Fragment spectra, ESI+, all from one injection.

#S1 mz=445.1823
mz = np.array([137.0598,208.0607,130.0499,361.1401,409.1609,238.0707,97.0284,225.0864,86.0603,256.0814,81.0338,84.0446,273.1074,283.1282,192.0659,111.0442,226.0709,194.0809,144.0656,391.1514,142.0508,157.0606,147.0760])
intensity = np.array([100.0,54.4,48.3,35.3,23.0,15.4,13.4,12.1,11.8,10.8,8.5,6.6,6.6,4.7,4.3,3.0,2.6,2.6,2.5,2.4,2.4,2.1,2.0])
C19H29N2O10+; most likely C19H28N2O10 as [M+H]+. No structure assigned. Eluted at 0.7 min.
Ranked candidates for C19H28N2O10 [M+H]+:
- O=C(CCC(NCC(=O)C(O)C(O)C(O)CO)C(=O)O)NCCc1ccc(O)c(O)c1 (in silico) 0.08
- NC(=O)CCC(NCC1(O)OCC(O)C(O)C1O)C(=O)OCCc1ccc(O)c(O)c1 (in silico) 0.06
- other 0.86

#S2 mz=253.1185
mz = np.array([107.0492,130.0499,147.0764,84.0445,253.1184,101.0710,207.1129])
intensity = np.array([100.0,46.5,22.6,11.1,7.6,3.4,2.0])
Composition C12H17N2O4+; not identified further. Eluted at 0.6 min.

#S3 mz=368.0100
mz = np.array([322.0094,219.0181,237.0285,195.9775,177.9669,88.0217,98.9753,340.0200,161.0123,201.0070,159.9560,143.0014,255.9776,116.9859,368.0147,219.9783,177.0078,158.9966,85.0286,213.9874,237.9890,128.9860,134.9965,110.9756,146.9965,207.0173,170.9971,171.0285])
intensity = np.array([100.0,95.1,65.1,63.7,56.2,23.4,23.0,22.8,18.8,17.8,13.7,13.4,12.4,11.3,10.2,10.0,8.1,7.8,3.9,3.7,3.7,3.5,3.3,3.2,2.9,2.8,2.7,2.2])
Unknown. Eluted at 0.7 min.

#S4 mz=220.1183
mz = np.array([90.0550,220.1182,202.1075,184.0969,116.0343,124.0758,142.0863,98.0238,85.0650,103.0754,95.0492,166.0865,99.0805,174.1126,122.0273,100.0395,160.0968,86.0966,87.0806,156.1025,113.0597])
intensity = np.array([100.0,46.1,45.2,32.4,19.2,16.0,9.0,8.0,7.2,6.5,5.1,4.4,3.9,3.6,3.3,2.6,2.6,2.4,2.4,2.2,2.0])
Level 2: pantothenic acid | C9H17NO5 | [M+H]+ | CC(C)(CO)C(O)C(=O)NCCC(=O)O Isomers are not excluded. Eluted at 0.6 min.

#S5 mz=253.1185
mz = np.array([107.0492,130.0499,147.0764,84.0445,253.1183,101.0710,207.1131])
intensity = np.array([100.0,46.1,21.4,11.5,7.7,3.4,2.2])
Composition C12H17N2O4+; not identified further. Class: Carboxylic acids and derivatives. Eluted at 0.5 min.

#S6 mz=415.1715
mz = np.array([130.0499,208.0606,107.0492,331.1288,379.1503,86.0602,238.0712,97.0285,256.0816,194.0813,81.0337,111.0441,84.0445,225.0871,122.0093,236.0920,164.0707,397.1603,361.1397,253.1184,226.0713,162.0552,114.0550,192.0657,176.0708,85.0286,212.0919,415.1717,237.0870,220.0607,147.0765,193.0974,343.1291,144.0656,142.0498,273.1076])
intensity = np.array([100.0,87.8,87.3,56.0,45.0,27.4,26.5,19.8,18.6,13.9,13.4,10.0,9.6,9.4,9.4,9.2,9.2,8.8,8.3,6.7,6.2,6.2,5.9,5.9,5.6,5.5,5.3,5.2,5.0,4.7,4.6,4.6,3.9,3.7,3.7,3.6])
C18H27N2O9+; most likely C18H26N2O9 as [M+H]+. No structure assigned. Class: Carboxylic acids and derivatives. Eluted at 0.5 min.

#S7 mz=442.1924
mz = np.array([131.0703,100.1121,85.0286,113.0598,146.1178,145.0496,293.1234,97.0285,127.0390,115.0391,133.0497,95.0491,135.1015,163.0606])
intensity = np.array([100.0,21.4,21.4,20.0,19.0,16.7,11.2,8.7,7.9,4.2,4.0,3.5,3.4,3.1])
Composition C17H32NO12+; not identified further. Eluted at 0.7 min.

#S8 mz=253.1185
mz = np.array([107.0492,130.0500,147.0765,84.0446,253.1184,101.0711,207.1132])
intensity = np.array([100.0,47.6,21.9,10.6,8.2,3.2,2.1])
C12H17N2O4+; most likely C12H16N2O4 as [M+H]+. No structure assigned. Class: Carboxylic acids and derivatives. Eluted at 0.7 min.
Ranked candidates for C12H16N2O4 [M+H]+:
- NC(CCC(=O)NCc1ccc(O)cc1)C(=O)O 0.42
- NC(CCC(=O)NCc1ccccc1O)C(=O)O 0.07
- other 0.51

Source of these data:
Source: Cucumis melo
MS platform: Q Exactive
Preparation in this study: Melon root extracts analysed by LC-MS/MS on a Q Exactive; root sections start, middle and end sampled 5 days after bacterization.
Material: root, start section
Time: 5 days
Treatment: Bacillus subtilis 3610
Study: bacterized roots
Tags: Bacterized melon roots
Repository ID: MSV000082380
